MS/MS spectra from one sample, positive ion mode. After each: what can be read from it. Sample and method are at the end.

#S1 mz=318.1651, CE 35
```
58.0659 (6) C3H8N+
70.0658 (10) C4H8N+
72.0814 (70) C4H10N+
84.0450 (22) C4H6NO+
84.0814 (14) C5H10N+
86.0607 (10) C4H8NO+
86.0970 (99) C5H12N+
89.0714 (27) C3H9N2O+
102.0553 (13) C4H8NO2+
118.0867 (14) C5H12NO2+
130.0502 (11) C5H8NO3+
132.1021 (48) C6H14NO2+
133.1059 (7)
141.0658 (22) C6H9N2O2+
143.1179 (100) C7H15N2O+
148.0604 (33) C5H10NO4+
155.0820 (7) C7H11N2O2+
158.0926 (7) C6H12N3O2+
159.0765 (19) C6H11N2O3+
166.0502 (7) C8H8NO3+
169.0608 (44) C7H9N2O3+
171.1128 (13) C8H15N2O2+
173.0921 (12) C7H13N2O3+
183.0766 (16) C8H11N2O3+
183.1133 (7) C9H15N2O2+
187.0717 (15) C7H11N2O4+
189.0872 (15) C7H13N2O4+
189.1235 (14) C8H17N2O3+
200.1030 (8) C8H14N3O3+
201.0873 (7) C8H13N2O4+
201.1236 (17) C9H17N2O3+
205.0818 (7) C7H13N2O5+
213.0869 (9) C9H13N2O4+
229.1179 (10) C10H17N2O4+ (C3H7NO2 lost)
247.1289 (12) C10H19N2O5+ (C3H5NO lost)
304.8646 (7)
```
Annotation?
Likely formula C13H23N3O6 ([M+H]+, ion C13H24N3O6+). RT = 5.6 min

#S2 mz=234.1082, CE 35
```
60.0451 (66) C2H6NO+
65.0105 (14)
65.0702 (18)
72.0815 (16) C4H10N+
74.0606 (54) C3H8NO+
84.0451 (24) C4H6NO+
84.0812 (57) C5H10N+
87.0558 (49) C3H7N2O+
87.9677 (16)
102.0552 (22) C4H8NO2+
110.0716 (75) C5H8N3+
111.0790 (18)
117.0659 (47) C4H9N2O2+
118.0864 (48) C5H12NO2+
120.0657 (28) C4H10NO3+
130.0499 (45) C5H8NO3+
130.0864 (20) C6H12NO2+
131.0818 (89) C5H11N2O2+
136.0394 (22) C7H6NO2+ (CH10N2O3 lost)
145.0607 (44) C5H9N2O3+ (C3H7NO2 lost)
146.0267 (17)
147.0764 (85) C5H11N2O3+ (C3H5NO2 lost)
154.0498 (36) C7H8NO3+ (CH8N2O2 lost)
159.0762 (58) C6H11N2O3+ (C2H5NO2 lost)
162.1024 (25)
171.0768 (100) C7H11N2O3+ (CH5NO2 lost)
187.1077 (17)
188.0899 (15)
200.0553 (17)
216.0973 (37)
216.1229 (21)
217.0820 (37) C8H13N2O5+ (NH3 lost)
```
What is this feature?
Likely formula C8H15N3O5 ([M+H]+, ion C8H16N3O5+). RT = 5.6 min

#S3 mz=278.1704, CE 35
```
56.0503 (7) C3H6N+
57.0707 (9) C4H9+
65.0041 (7)
70.0659 (26) C4H8N+
74.0607 (11) C3H8NO+
86.0607 (37) C4H8NO+
86.0970 (30) C5H12N+
90.0555 (70) C3H8NO2+
96.0449 (7) C5H6NO+
101.0714 (17) C4H9N2O+
104.0533 (12)
113.0714 (13) C5H9N2O+
115.0869 (11) C5H11N2O+
120.0659 (17) C4H10NO3+
129.0667 (8) C5H9N2O2+
130.0864 (12) C6H12NO2+
130.1537 (7)
131.0817 (18) C5H11N2O2+
132.1021 (20) C6H14NO2+
147.0765 (100) C5H11N2O3+
149.0234 (92) C8H5O3+
159.0765 (17) C6H11N2O3+
185.0923 (23) C8H13N2O3+ (C3H11NO2 lost)
193.0970 (54) C10H13N2O2+ (CH11NO3 lost)
194.1002 (36)
211.0819 (7)
216.2469 (7)
241.1180 (16)
```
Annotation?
The ion is C11H24N3O5+. This ion alone may not settle the call. RT = 5.6 min

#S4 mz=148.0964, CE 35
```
56.0503 (3)
74.0065 (5)
74.0242 (5) C2H4NO2+ (C4H10O lost)
84.0449 (100) C4H6NO+ (C2H8O2 lost)
90.0554 (46) C3H8NO2+ (C3H6O lost)
91.0588 (7)
101.0713 (5)
102.0013 (2)
102.0553 (34) C4H8NO2+ (C2H6O lost)
102.0918 (2)
120.0115 (6)
130.0499 (29)
```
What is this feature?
The ion is C6H14NO3+. RT = 5.7 min

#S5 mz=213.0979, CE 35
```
70.0658 (13) C4H8N+
110.0715 (100) C5H8N3+
111.0749 (3)
116.0708 (4) C5H10NO2+ (C3H3N3O lost)
138.0662 (3)
156.0768 (2)
195.0876 (6) C8H11N4O2+ (H2O lost)
213.0981 (24) precursor
```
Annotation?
The ion is C8H13N4O3+. Class: Carboxylic acids and derivatives. RT = 5.7 min

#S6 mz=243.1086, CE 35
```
70.0658 (100) C4H8N+
84.0449 (4)
101.0713 (2)
110.0716 (21) C5H8N3+
115.0868 (5) C5H11N2O+
127.0867 (22) C6H11N2O+
130.0499 (23) C5H8NO3+
147.0764 (57) C5H11N2O3+ (C4H4N2O lost)
155.0814 (17) C7H11N2O2+ (C2H4N2O2 lost)
156.0768 (13) C6H10N3O2+ (C3H5NO2 lost)
187.1080 (3)
198.1236 (2)
225.0978 (5) C9H13N4O3+ (H2O lost)
226.1184 (4)
227.1025 (9)
243.1087 (3) precursor
```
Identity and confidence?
The ion is C9H15N4O4+. Class: Carboxylic acids and derivatives. RT = 5.8 min

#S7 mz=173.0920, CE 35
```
70.0658 (100) C4H8N+
71.0691 (2)
86.0969 (9) C5H12N+ (C2HNO3 lost)
115.0868 (2)
116.0708 (17) C5H10NO2+ (C2H3NO lost)
132.1019 (2)
173.0921 (35) precursor
```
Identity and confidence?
The ion is C7H13N2O3+. Class: Carboxylic acids and derivatives. RT = 5.8 min

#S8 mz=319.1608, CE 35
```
58.9797 (13)
67.9391 (14)
70.0658 (47) C4H8N+
72.0815 (53) C4H10N+
78.0485 (14)
81.0704 (14) C6H9+
84.0451 (22) C4H6NO+
84.0813 (23) C5H10N+
86.0971 (50) C5H12N+
89.0715 (91) C3H9N2O+
95.0860 (20) C7H11+
102.0555 (12) C4H8NO2+
118.0866 (20) C5H12NO2+
120.0660 (14) C4H10NO3+
130.0499 (16) C5H8NO3+
132.1019 (30) C6H14NO2+
138.0552 (17) C7H8NO2+
143.1179 (79) C7H15N2O+
144.1210 (21)
148.0603 (34) C5H10NO4+
155.0826 (12) C7H11N2O2+
158.0925 (12) C6H12N3O2+
166.0498 (65) C8H8NO3+
171.1128 (23) C8H15N2O2+
173.0922 (26) C7H13N2O3+
183.0765 (100) C8H11N2O3+
185.0921 (15) C8H13N2O3+
197.1044 (14) C8H13N4O2+
200.1029 (67) C8H14N3O3+
213.0869 (58) C9H13N2O4+
230.1132 (27) C9H16N3O4+ (C3H7NO2 lost)
267.0990 (16)
273.1424 (14)
284.1245 (14) C12H18N3O5+ (H2O + NH3 lost)
304.8730 (51)
```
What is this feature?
Likely formula C12H22N4O6 ([M+H]+, ion C12H23N4O6+). Class: Polypeptides. RT = 5.8 min.
Structure candidates for C12H22N4O6 [M+H]+, most likely first: Ala-Gln-Thr, CC(N)C(=O)NC(CCC(N)=O)C(=O)NC(C(=O)O)C(C)O (0.13); other (0.87)

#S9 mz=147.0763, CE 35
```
53.0210 (3)
53.0507 (3)
58.9668 (3)
74.0065 (8)
83.9469 (4)
84.0450 (26) C4H6NO+ (CH5NO2 lost)
90.0555 (100) C3H8NO2+ (C2H3NO lost)
101.0715 (14) C4H9N2O+ (CH2O2 lost)
102.0553 (9) C4H8NO2+ (CH3NO lost)
120.0115 (6)
130.0504 (8) C5H8NO3+ (NH3 lost)
147.0767 (5) precursor
```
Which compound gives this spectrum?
The ion is C5H11N2O3+. Class: Carboxylic acids and derivatives. May be an in-source fragment. RT = 5.8 min

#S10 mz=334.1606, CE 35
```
60.0452 (5) C2H6NO+
72.0817 (2)
81.0706 (2)
86.0970 (22) C5H12N+
87.0557 (4)
95.0860 (5) C7H11+
104.1074 (22) C5H14NO+
115.0504 (4) C4H7N2O2+
131.0816 (2)
132.1022 (6) C6H14NO2+
157.0606 (9) C6H9N2O3+
173.1284 (31) C8H17N2O2+
175.0714 (6) C6H11N2O4+
184.0638 (100) C11H8N2O+•
185.0676 (15)
186.0598 (4)
187.1076 (3)
201.1234 (17) C9H17N2O3+
203.0666 (4) C7H11N2O5+
247.1293 (2)
```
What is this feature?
Likely formula C13H23N3O7 ([M+H]+, ion C13H24N3O7+). Class: Polypeptides. RT = 5.9 min.
Structure candidates for C13H23N3O7 [M+H]+, most likely first: Ser-Asp-Leu, CC(C)CC(NC(=O)C(CC(=O)O)NC(=O)C(N)CO)C(=O)O (0.10); other (0.90)

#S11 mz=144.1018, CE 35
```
84.0813 (100) C5H10N+ (C2H4O2 lost)
98.0970 (3)
144.1019 (81) precursor
```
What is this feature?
The ion is C7H14NO2+. RT = 5.9 min

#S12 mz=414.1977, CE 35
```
70.0658 (44) C4H8N+
86.0606 (12) C4H8NO+
86.0970 (2)
127.0867 (100) C6H11N2O+
128.0900 (3)
143.0815 (4)
155.0814 (51) C7H11N2O2+
171.0762 (8) C7H11N2O3+
212.0949 (5)
260.1240 (19) C10H18N3O5+
268.1294 (5) C12H18N3O4+
325.1511 (2)
357.1762 (5)
414.1988 (5) precursor
```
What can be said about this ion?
Likely formula C17H27N5O7 ([M+H]+, ion C17H28N5O7+). Class: Polypeptides. RT = 5.9 min.
Structure candidates for C17H27N5O7 [M+H]+, most likely first: CC(NC(=O)CNC(=O)C1CC(O)CN1C(=O)C1CCCN1C(=O)CN)C(=O)O (in silico) (0.14); other (0.86)

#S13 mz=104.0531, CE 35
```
56.0502 (40) C3H6N+ (CH4S lost)
61.0114 (100) C2H5S+ (C2H5N lost)
87.0444 (2)
```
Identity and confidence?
The ion is C4H10NS+. May be an in-source fragment. RT = 6.0 min

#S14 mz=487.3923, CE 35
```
56.0502 (11) C3H6N+
61.0115 (3) C2H5S+
70.0658 (4) C4H8N+
84.0813 (3) C5H10N+
86.0606 (5)
102.0553 (6) C4H8NO2+
104.0532 (47) C4H10NS+
129.1024 (4)
133.0318 (52) C5H9O2S+
150.0584 (100) C5H12NO2S+
171.0764 (3)
318.1290 (4)
```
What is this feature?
Level 3: related to the [M+H]+ ion of Met-C23:0, CCCCCCCCCCCCCCCCCCCCCCC(=O)NC(CCSC)C(=O)O, with +N -CH (+0.9952 Da). (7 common, 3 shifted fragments) So [M+H]+ of C27H54N2O3S. Treat the relationship as a lead only. RT = 6.0 min

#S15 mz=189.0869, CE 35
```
60.0450 (4) C2H6NO+
61.0114 (4)
64.9578 (3)
68.0501 (6) C4H6N+
72.0813 (5) C4H10N+
79.8708 (3)
84.0450 (3)
84.0812 (8) C5H10N+
86.0606 (100) C4H8NO+
86.0968 (5) C5H12N+
88.0782 (3)
90.0554 (9) C3H8NO2+ (C4H5NO2 lost)
98.0604 (13) C5H8NO+ (C2H5NO3 lost)
114.0553 (5) C5H8NO2+ (C2H5NO2 lost)
115.0629 (4)
116.0709 (32) C5H10NO2+ (C2H3NO2 lost)
118.0655 (17)
119.0273 (3)
126.0914 (10)
128.0708 (5) C6H10NO2+ (CH3NO2 lost)
130.0501 (7) C5H8NO3+ (C2H5NO lost)
130.0654 (19)
142.0863 (4)
143.1176 (5)
144.0809 (26)
146.0601 (40)
147.0633 (10)
157.8154 (4)
170.0598 (9)
172.0756 (9)
189.0872 (41) precursor
```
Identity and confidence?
Likely formula C7H12N2O4 ([M+H]+, ion C7H13N2O4+). Class: Carboxylic acids and derivatives. RT = 6.0 min.
Structure candidates for C7H12N2O4 [M+H]+, most likely first: O=C(O)CNC(=O)C1CC(O)CN1 (0.21); other (0.79)

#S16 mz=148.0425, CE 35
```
64.9262 (2)
74.0065 (94) C2H4NS+ (C3H6O2 lost)
84.0449 (100) C4H6NO+ (CH4OS lost)
88.0221 (3)
90.0554 (19) C3H8NO2+ (C2H2S lost)
94.9752 (2)
102.0012 (35) C3H4NOS+ (C2H6O lost)
102.0553 (26) C4H8NO2+ (CH2S lost)
120.0116 (91) C3H6NO2S+ (C2H4 lost)
121.0286 (3)
130.0500 (30)
148.0426 (100) precursor
```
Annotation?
The ion is C5H10NO2S+. Class: Carboxylic acids and derivatives. RT = 6.0 min.
Structure candidates, most likely first: thiomorpholine-3-carboxylic acid, O=C(O)C1CSCCN1 as [M+H]+ (0.21); Hydroxyethylcysteine, NC(CSCCO)C(=O)O as [M+H-H2O]+ (0.16); other (0.63)

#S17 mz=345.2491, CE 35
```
70.0658 (6) C4H8N+
72.0814 (21) C4H10N+
84.0813 (50) C5H10N+
101.1076 (4) C5H13N2+
129.1023 (100) C6H13N2O+
130.0863 (9) C6H12NO2+
130.1056 (2)
147.1127 (14) C6H15N2O2+
171.1491 (11) C9H19N2O+
183.1492 (11) C10H19N2O+
199.1440 (3)
200.1754 (2)
210.1599 (3)
211.1439 (3)
217.1546 (3)
228.1707 (10) C11H22N3O2+
246.1809 (11) C11H24N3O3+ (C5H9NO lost)
345.2495 (21) precursor
```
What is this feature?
Likely formula C16H32N4O4 ([M+H]+, ion C16H33N4O4+). Class: Polypeptides. RT = 6.1 min.
Structure candidates for C16H32N4O4 [M+H]+, most likely first: Lys-Val-Val, CC(C)C(NC(=O)C(NC(=O)C(N)CCCCN)C(C)C)C(=O)O (0.44); other (0.56)

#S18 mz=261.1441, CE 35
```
69.0706 (3)
70.0658 (34) C4H8N+
71.0691 (2)
74.0606 (5) C3H8NO+
84.0451 (7) C4H6NO+
84.0814 (10) C5H10N+
86.0605 (2)
86.0970 (100) C5H12N+
87.1002 (4)
89.0425 (2)
102.0553 (4)
112.0508 (9)
112.0872 (2)
115.0868 (3)
120.0656 (3)
120.0808 (2)
127.0868 (21) C6H11N2O+
128.0901 (5)
129.1024 (4)
130.0500 (5) C5H8NO3+
130.0865 (13) C6H12NO2+
132.1019 (6) C6H14NO2+
147.1129 (14) C6H15N2O2+
148.0604 (19) C5H10NO4+
148.1161 (2)
155.0815 (7) C7H11N2O2+
170.0603 (2)
181.0607 (3)
188.0704 (3)
197.1282 (5) C10H17N2O2+ (CH2O2 + H2O lost)
197.1651 (2)
203.1024 (5) C8H15N2O4+ (C3H6O lost)
214.1179 (4)
216.1232 (3)
242.1133 (3)
261.1444 (6) precursor
```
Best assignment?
Likely formula C11H20N2O5 ([M+H]+, ion C11H21N2O5+). Class: Carboxylic acids and derivatives. RT = 6.1 min.
Structure candidates for C11H20N2O5 [M+H]+, most likely first: Isoleucylglutamate, CCC(C)C(N)C(=O)NC(CCC(=O)O)C(=O)O (0.07); Leu-Glu, CC(C)CC(N)C(=O)NC(CCC(=O)O)C(=O)O (0.06); other (0.87)

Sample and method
Organism: Bacteroides thetaiotaomicron
Mass spectrometer: Thermo Q-Exactive HF
Sample metadata: time: 24 h; strain: ATCC 29148; method: HILIC-HRMS; material: microbial cells; treatment: 13C-labelled inulin tracer; sample source: Bacteroides thetaiotaomicron cells
Title: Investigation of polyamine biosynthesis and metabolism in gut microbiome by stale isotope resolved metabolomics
